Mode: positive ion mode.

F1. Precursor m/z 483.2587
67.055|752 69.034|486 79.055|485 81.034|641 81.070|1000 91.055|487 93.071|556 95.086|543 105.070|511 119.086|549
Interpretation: Ion formula C25H39O9+; adduct and structure open. (p = 0.96). Collision energy 27.5.

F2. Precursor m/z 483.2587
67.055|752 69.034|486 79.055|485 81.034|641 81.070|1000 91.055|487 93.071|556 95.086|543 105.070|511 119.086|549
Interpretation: Ion formula C25H39O9+; adduct and structure open. (p = 0.96). Collision energy 27.5.

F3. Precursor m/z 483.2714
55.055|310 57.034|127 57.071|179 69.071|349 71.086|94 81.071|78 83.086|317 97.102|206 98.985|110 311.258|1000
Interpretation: Ion C22H44O9P+, likely [M+H]+ of C22H43O9P; structure open. Likely class: Glycerophospholipids. (p = 0.98). Collision energy 27.5.

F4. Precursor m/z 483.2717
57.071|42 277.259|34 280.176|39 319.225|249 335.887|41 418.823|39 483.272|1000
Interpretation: No confident match or formula. Collision energy 27.5.

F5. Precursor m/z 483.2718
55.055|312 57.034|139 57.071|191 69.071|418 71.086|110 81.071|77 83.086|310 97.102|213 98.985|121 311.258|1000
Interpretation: Ion C22H44O9P+, likely [M+H]+ of C22H43O9P; structure open. Likely class: Glycerophospholipids. (p = 0.98). Collision energy 27.5.

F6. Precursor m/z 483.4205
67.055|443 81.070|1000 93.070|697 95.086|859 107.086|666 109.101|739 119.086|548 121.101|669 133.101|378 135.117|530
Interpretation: Ion formula C33H55O2+; adduct and structure open. (p = 0.97). Collision energy 27.5.

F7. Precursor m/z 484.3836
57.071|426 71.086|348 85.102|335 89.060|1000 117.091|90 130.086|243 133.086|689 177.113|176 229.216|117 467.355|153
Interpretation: Ion formula C24H54NO8+; adduct and structure open. Likely class: Organooxygen compounds. (p = 1.00). Collision energy 27.5.

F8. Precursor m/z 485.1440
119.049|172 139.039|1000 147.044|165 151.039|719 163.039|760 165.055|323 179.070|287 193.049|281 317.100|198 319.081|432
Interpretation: Ion C25H25O10+, likely [M+H]+ of C25H24O10; structure open. Likely class: Flavonoids. (p = 0.95). Collision energy 27.5.

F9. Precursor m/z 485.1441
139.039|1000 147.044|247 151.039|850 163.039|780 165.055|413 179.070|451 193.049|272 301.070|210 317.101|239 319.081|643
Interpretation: Fragment formulas: 151.039 C8H7O3+, 139.039 C7H7O3+. Ion formula C25H25O10+; adduct and structure open. Likely class: Flavonoids. (p = 0.99). Collision energy 27.5.

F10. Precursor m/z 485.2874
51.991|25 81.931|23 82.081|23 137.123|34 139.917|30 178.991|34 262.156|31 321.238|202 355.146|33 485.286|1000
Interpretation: No confident match or formula. Collision energy 27.5.

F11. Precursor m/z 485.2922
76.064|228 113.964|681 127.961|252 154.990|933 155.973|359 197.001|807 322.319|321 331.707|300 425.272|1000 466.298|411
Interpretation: Unassigned. Collision energy 27.5.

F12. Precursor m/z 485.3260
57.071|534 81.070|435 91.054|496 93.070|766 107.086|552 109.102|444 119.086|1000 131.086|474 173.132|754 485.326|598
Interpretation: Ion formula C30H45O5+; adduct and structure open. Likely class: Prenol lipids. (p = 0.98). Collision energy 27.5.

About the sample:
Study organism: Ginkgo biloba
Mass spectrometer: Q Exactive
Data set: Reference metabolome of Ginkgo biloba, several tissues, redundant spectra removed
